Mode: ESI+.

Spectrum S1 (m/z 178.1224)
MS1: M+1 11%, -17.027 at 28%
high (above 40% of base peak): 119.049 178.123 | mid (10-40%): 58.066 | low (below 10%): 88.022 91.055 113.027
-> Ion formula C11H16NO+; adduct and structure open. Estimated probability 1.00. Elutes at 22 s. CE 35.
Possible structures for C11H16NO [M]+ (probability): 34% (3-formylphenyl)methyl-trimethylazanium, C[N+](C)(C)Cc1cccc(C=O)c1; 27% (2-formylphenyl)methyl-trimethylazanium, C[N+](C)(C)Cc1ccccc1C=O; 16% trimethyl(phenacyl)azanium, C[N+](C)(C)CC(=O)c1ccccc1; 4% (4-formylphenyl)methyl-trimethylazanium, C[N+](C)(C)Cc1ccc(C=O)cc1; 19% none of these
Peak assignments: 178.123 = precursor; 119.049 = C8H7O+ (loss of C3H9N); 91.055 = C7H7+ (loss of C4H9NO); 58.066 = C3H8N+

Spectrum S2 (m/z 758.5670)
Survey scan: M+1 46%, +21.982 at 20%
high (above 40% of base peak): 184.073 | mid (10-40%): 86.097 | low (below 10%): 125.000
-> [M+H]+ of PC 34:2, C42H80NO8P. Estimated probability 0.98. Elutes at 104 s. CE 35.
Peak assignments: 184.073 = C5H15NO4P+; 125.000 = C2H6O4P+; 86.097 = C5H12N+

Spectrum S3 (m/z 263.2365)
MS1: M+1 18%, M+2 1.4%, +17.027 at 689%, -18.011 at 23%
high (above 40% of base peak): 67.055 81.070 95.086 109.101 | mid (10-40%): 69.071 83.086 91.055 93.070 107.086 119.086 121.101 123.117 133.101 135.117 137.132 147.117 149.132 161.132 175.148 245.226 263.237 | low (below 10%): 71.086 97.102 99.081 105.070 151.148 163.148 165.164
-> Ion formula C18H31O+; adduct and structure open. Likely class: Fatty Acyls. Estimated probability 1.00. Elutes at 110 s. CE 35.
Peak assignments: 263.237 = precursor; 245.226 = C18H29+ (loss of H2O); 175.148 = C13H19+ (loss of C5H12O); 165.164 = C12H21+ (loss of C6H10O); 163.148 = C12H19+; 161.132 = C12H17+; 151.148 = C11H19+; 149.132 = C11H17+; 147.117 = C11H15+; 137.132 = C10H17+; 135.117 = C10H15+; 133.101 = C10H13+; 123.117 = C9H15+; 121.101 = C9H13+; 119.086 = C9H11+; 109.101 = C8H13+; 107.086 = C8H11+; 105.070 = C8H9+; 99.081 = C6H11O+; 97.102 = C7H13+; 95.086 = C7H11+; 93.070 = C7H9+; 91.055 = C7H7+; 83.086 = C6H11+; 81.070 = C6H9+; 71.086 = C5H11+; 69.071 = C5H9+; 67.055 = C5H7+

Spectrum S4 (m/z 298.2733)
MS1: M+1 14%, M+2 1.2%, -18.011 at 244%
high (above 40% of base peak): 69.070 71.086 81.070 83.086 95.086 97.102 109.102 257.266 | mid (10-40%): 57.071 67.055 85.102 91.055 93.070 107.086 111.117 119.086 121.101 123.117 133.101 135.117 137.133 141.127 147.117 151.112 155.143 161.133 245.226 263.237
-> Ion formula C18H36NO2+; adduct and structure open. Estimated probability 1.00. Elutes at 114 s. CE 35.
Peak assignments: 263.237 = C18H31O+ (loss of H2O + NH3); 245.226 = C18H29+ (loss of 2 H2O + NH3); 161.133 = C12H17+; 155.143 = C10H19O+; 151.112 = C10H15O+; 147.117 = C11H15+; 141.127 = C9H17O+; 137.133 = C10H17+; 135.117 = C10H15+; 133.101 = C10H13+; 123.117 = C9H15+; 121.101 = C9H13+; 119.086 = C9H11+; 111.117 = C8H15+; 109.102 = C8H13+; 107.086 = C8H11+; 97.102 = C7H13+; 95.086 = C7H11+; 93.070 = C7H9+; 91.055 = C7H7+; 85.102 = C6H13+; 83.086 = C6H11+; 81.070 = C6H9+; 71.086 = C5H11+; 69.070 = C5H9+; 67.055 = C5H7+; 57.071 = C4H9+

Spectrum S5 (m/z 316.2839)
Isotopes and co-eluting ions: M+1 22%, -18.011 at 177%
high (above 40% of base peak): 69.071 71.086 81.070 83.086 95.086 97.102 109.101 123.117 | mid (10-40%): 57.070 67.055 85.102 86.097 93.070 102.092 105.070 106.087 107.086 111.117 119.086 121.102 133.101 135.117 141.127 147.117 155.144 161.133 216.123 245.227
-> Ion formula C18H38NO3+; adduct and structure open. Estimated probability 1.00. Elutes at 114 s. CE 35.
Peak assignments: 245.227 = C18H29+ (loss of H9NO3); 161.133 = C12H17+; 155.144 = C10H19O+; 147.117 = C11H15+; 141.127 = C9H17O+; 135.117 = C10H15+; 133.101 = C10H13+; 123.117 = C9H15+; 121.102 = C9H13+; 119.086 = C9H11+; 111.117 = C8H15+; 109.101 = C8H13+; 107.086 = C8H11+; 105.070 = C8H9+; 97.102 = C7H13+; 95.086 = C7H11+; 93.070 = C7H9+; 85.102 = C6H13+; 83.086 = C6H11+; 81.070 = C6H9+; 71.086 = C5H11+; 69.071 = C5H9+; 67.055 = C5H7+; 57.070 = C4H9+

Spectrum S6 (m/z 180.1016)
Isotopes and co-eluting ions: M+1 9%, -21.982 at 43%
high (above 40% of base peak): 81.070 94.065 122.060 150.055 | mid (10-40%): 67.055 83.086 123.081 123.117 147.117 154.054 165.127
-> Ion formula C10H14NO2+; adduct and structure open. Estimated probability 0.93. Elutes at 117 s. CE 35.
Peak assignments: 150.055 = C8H8NO2+ (loss of C2H6); 123.081 = C8H11O+ (loss of C2H3NO); 122.060 = C7H8NO+ (loss of C3H6O); 94.065 = C6H8N+ (loss of C4H6O2); 83.086 = C6H11+ (loss of C4H3NO2); 81.070 = C6H9+ (loss of C4H5NO2); 67.055 = C5H7+

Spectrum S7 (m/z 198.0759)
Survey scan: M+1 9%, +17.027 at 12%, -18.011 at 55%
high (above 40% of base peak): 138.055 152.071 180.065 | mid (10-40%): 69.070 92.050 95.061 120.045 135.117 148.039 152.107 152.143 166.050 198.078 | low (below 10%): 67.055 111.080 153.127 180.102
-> Ion C9H12NO4+, likely [M+H]+ of C9H11NO4; structure open. Estimated probability 0.86. Elutes at 126 s. CE 35.
Peak assignments: 198.078 = precursor; 180.065 = C9H10NO3+ (loss of H2O); 166.050 = C8H8NO3+ (loss of CH4O); 152.071 = C8H10NO2+ (loss of CH2O2); 148.039 = C8H6NO2+ (loss of CH6O2); 138.055 = C7H8NO2+ (loss of C2H4O2); 120.045 = C7H6NO+ (loss of C2H6O3); 111.080 = C7H11O+ (loss of C2HNO3); 92.050 = C6H6N+; 69.070 = C5H9+; 67.055 = C5H7+

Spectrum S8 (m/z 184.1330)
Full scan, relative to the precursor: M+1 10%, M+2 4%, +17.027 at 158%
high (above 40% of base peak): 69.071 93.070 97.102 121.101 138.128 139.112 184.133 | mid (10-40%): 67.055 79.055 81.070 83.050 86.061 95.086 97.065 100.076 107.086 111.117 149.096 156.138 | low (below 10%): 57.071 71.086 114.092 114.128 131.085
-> Ion formula C10H18NO2+; adduct and structure open. Estimated probability 1.00. Elutes at 133 s. CE 35.
Peak assignments: 184.133 = precursor; 156.138 = C9H18NO+ (loss of CO); 149.096 = C10H13O+ (loss of H2O + NH3); 139.112 = C9H15O+ (loss of CH3NO); 138.128 = C9H16N+ (loss of CH2O2); 131.085 = C10H11+ (loss of 2 H2O + NH3); 121.101 = C9H13+ (loss of CH5NO2); 114.128 = C7H16N+ (loss of C3H2O2); 114.092 = C6H12NO+ (loss of C4H6O); 111.117 = C8H15+ (loss of C2H3NO2); 107.086 = C8H11+ (loss of C2H7NO2); 100.076 = C5H10NO+ (loss of C5H8O); 97.102 = C7H13+ (loss of C3H5NO2); 97.065 = C6H9O+ (loss of C4H9NO); 95.086 = C7H11+ (loss of C3H7NO2); 93.070 = C7H9+ (loss of C3H9NO2); 86.061 = C4H8NO+ (loss of C6H10O); 83.050 = C5H7O+; 81.070 = C6H9+; 79.055 = C6H7+; 71.086 = C5H11+; 69.071 = C5H9+; 67.055 = C5H7+; 57.071 = C4H9+

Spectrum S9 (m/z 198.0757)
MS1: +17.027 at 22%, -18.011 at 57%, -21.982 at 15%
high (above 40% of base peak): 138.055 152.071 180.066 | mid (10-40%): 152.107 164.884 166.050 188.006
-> Ion C9H12NO4+, likely [M+H]+ of C9H11NO4; structure open. Estimated probability 0.87. Elutes at 149 s. CE 35.
Peak assignments: 180.066 = C9H10NO3+ (loss of H2O); 166.050 = C8H8NO3+ (loss of CH4O); 152.071 = C8H10NO2+ (loss of CH2O2); 138.055 = C7H8NO2+ (loss of C2H4O2)

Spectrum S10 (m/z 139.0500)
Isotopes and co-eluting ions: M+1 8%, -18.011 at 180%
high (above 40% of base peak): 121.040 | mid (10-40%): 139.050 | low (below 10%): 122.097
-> Ion C6H7N2O2+, likely [M+H]+ of C6H6N2O2; structure open. Estimated probability 0.96. Elutes at 169 s. CE 35.
Possible structures for C6H6N2O2 [M+H]+ (probability): 49% Urocanic acid, O=C(O)C=Cc1cnc[nH]1; 8% 2-aminonicotinic acid, Nc1ncccc1C(=O)O; 43% none of these
Peak assignments: 139.050 = precursor; 121.040 = C6H5N2O+ (loss of H2O)

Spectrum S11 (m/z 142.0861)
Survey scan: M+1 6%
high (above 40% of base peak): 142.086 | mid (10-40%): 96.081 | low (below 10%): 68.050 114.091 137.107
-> Ion formula C7H12NO2+; adduct and structure open. Likely class: Carboxylic acids and derivatives. Estimated probability 1.00. Elutes at 185 s. CE 35.
Peak assignments: 142.086 = precursor; 114.091 = C6H12NO+ (loss of CO); 96.081 = C6H10N+ (loss of CH2O2); 68.050 = C4H6N+ (loss of C3H6O2)

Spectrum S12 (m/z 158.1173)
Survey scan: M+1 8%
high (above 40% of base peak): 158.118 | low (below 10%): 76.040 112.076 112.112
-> Ion formula C8H16NO2+; adduct and structure open. Estimated probability 0.99. Elutes at 207 s. CE 35.
Peak assignments: 158.118 = precursor; 112.112 = C7H14N+ (loss of CH2O2); 112.076 = C6H10NO+ (loss of C2H6O); 76.040 = C2H6NO2+ (loss of C6H10)

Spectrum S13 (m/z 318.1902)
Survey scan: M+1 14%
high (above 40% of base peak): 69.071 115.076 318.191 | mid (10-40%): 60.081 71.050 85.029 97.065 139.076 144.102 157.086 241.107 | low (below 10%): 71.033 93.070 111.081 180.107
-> Ion formula C15H28NO6+; adduct and structure open. Estimated probability 0.99. Elutes at 217 s. CE 35.
Peak assignments: 318.191 = precursor; 241.107 = C12H17O5+ (loss of C3H11NO); 157.086 = C8H13O3+; 144.102 = C7H14NO2+; 139.076 = C8H11O2+; 115.076 = C6H11O2+; 111.081 = C7H11O+; 97.065 = C6H9O+; 93.070 = C7H9+; 85.029 = C4H5O2+; 71.050 = C4H7O+; 69.071 = C5H9+; 60.081 = C3H10N+

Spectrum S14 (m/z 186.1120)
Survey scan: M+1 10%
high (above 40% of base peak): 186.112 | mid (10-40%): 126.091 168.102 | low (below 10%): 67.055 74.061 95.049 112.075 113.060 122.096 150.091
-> Ion C9H16NO3+, likely [M+H]+ of C9H15NO3; structure open. Estimated probability 0.87. Elutes at 265 s. CE 35.
Possible structures for C9H15NO3 [M+H]+ (probability): 38% Ecgonine, CN1C2CCC1C(C(=O)O)C(O)C2; 6% 2-[(1R,5S)-3-oxa-9-azabicyclo[3.3.1]nonan-7-yl]acetic acid, O=C(O)CC1CC2COCC(C1)N2; 56% none of these
Peak assignments: 186.112 = precursor; 168.102 = C9H14NO2+ (loss of H2O); 150.091 = C9H12NO+ (loss of 2 H2O); 126.091 = C7H12NO+ (loss of C2H4O2); 122.096 = C8H12N+ (loss of CH2O2 + H2O); 113.060 = C6H9O2+ (loss of C3H7NO); 112.075 = C6H10NO+ (loss of C3H6O2); 95.049 = C6H7O+ (loss of C3H9NO2); 74.061 = C3H8NO+; 67.055 = C5H7+

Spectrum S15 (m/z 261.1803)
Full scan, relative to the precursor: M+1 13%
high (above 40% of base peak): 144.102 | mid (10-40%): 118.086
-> Ion formula C12H25N2O4+; adduct and structure open. Estimated probability 0.99. Elutes at 275 s. CE 35.
Peak assignments: 144.102 = C7H14NO2+; 118.086 = C5H12NO2+

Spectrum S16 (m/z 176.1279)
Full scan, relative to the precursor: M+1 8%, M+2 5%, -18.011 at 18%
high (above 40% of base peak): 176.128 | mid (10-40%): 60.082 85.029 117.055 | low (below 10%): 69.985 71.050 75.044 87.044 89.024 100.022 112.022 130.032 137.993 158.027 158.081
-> Ion formula C8H18NO3+; adduct and structure open. Estimated probability 1.00. Elutes at 310 s. CE 35.
Possible structures for C8H18NO3 [M]+ (probability): 11% (3-carboxy-2-methoxypropyl)-trimethylazanium, COC(CC(=O)O)C[N+](C)(C)C; 4% [(2R)-2-hydroxy-4-methoxy-4-oxobutyl]-trimethylazanium, COC(=O)CC(O)C[N+](C)(C)C; 85% none of these
Peak assignments: 176.128 = precursor; 117.055 = C5H9O3+ (loss of C3H9N); 89.024 = C3H5O3+ (loss of C5H13N); 87.044 = C4H7O2+ (loss of C4H11NO); 85.029 = C4H5O2+ (loss of C4H13NO); 75.044 = C3H7O2+; 71.050 = C4H7O+; 60.082 = C3H10N+

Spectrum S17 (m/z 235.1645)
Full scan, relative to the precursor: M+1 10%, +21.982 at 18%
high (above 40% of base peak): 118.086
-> Ion formula C10H23N2O4+; adduct and structure open. Estimated probability 0.99. Elutes at 320 s. CE 35.
Peak assignments: 118.086 = C5H12NO2+

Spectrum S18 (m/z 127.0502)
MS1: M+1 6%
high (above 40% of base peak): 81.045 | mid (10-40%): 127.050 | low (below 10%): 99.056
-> Ion C5H7N2O2+, likely [M+H]+ of C5H6N2O2; structure open. Estimated probability 0.97. Elutes at 329 s. CE 35.
Possible structures for C5H6N2O2 [M+H]+ (probability): 14% 4-imidazoleacetic acid, O=C(O)Cc1cnc[nH]1; 12% 1-Imidazoleacetic acid, O=C(O)Cn1ccnc1; 74% none of these
Peak assignments: 127.050 = precursor; 99.056 = C4H7N2O+ (loss of CO); 81.045 = C4H5N2+ (loss of CH2O2)

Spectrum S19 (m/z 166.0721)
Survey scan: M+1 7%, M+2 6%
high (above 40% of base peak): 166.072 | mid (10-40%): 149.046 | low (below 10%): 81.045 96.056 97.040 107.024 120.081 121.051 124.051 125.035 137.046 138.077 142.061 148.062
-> Ion C6H8N5O+, likely [M+H]+ of C6H7N5O; structure open. Estimated probability 0.98. Elutes at 336 s. CE 35.
Peak assignments: 166.072 = precursor; 149.046 = C6H5N4O+ (loss of NH3); 148.062 = C6H6N5+ (loss of H2O); 138.077 = C5H8N5+ (loss of CO); 137.046 = C5H5N4O+ (loss of CH3N); 124.051 = C5H6N3O+ (loss of CH2N2); 121.051 = C5H5N4+ (loss of CH3NO); 107.024 = C5H3N2O+ (loss of CH5N3); 97.040 = C4H5N2O+ (loss of C2H3N3); 96.056 = C4H6N3+ (loss of C2H2N2O); 81.045 = C4H5N2+ (loss of C2H3N3O)

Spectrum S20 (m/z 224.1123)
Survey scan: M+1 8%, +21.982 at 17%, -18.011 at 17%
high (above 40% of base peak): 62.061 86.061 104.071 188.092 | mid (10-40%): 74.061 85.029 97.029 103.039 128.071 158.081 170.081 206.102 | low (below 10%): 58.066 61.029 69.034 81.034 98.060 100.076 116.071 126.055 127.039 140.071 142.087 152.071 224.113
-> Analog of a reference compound (CC(NC(C=O)C(O)C(O)C(O)CO)C(O)O); mass difference -30.0106, -CH2O. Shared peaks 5, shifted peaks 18. That gives C8H17NO6 ([M+H]+). The scaffold is a hypothesis. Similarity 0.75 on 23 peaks. Elutes at 349 s. CE 35.
Peak assignments: 224.113 = precursor; 206.102 = C8H16NO5+ (loss of H2O); 188.092 = C8H14NO4+ (loss of 2 H2O); 170.081 = C8H12NO3+ (loss of 3 H2O); 158.081 = C7H12NO3+ (loss of CH6O3); 152.071 = C8H10NO2+ (loss of H8O4); 142.087 = C7H12NO2+ (loss of CH6O4); 140.071 = C7H10NO2+ (loss of CH8O4); 128.071 = C6H10NO2+ (loss of C2H8O4); 127.039 = C6H7O3+ (loss of C2H11NO3); 126.055 = C6H8NO2+ (loss of C2H10O4); 116.071 = C5H10NO2+; 104.071 = C4H10NO2+; 103.039 = C4H7O3+; 100.076 = C5H10NO+; 98.060 = C5H8NO+; 97.029 = C5H5O2+; 86.061 = C4H8NO+; 85.029 = C4H5O2+; 81.034 = C5H5O+; 74.061 = C3H8NO+; 69.034 = C4H5O+; 62.061 = C2H8NO+

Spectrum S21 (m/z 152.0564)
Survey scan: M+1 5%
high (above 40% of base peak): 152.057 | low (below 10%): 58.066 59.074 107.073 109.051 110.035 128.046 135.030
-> Ion formula C5H6N5O+; adduct and structure open. Estimated probability 1.00. Elutes at 353 s. CE 35.
Peak assignments: 152.057 = precursor; 135.030 = C5H3N4O+ (loss of NH3); 110.035 = C4H4N3O+ (loss of CH2N2); 109.051 = C4H5N4+ (loss of HNCO)

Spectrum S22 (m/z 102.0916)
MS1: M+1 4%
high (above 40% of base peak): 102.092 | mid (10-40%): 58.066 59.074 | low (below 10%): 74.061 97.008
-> Ion formula C5H12NO+; adduct and structure open. Likely class: Organonitrogen compounds. May be an in-source fragment. Estimated probability 0.97. Elutes at 359 s. CE 35.
Peak assignments: 102.092 = precursor; 74.061 = C3H8NO+ (loss of C2H4); 58.066 = C3H8N+ (loss of C2H4O)

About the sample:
Sample origin: Mus musculus
Acquired on: Thermo Q Exactive Orbitrap
Material: placenta
Method: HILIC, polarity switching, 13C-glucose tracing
Genotype: wild type
Sample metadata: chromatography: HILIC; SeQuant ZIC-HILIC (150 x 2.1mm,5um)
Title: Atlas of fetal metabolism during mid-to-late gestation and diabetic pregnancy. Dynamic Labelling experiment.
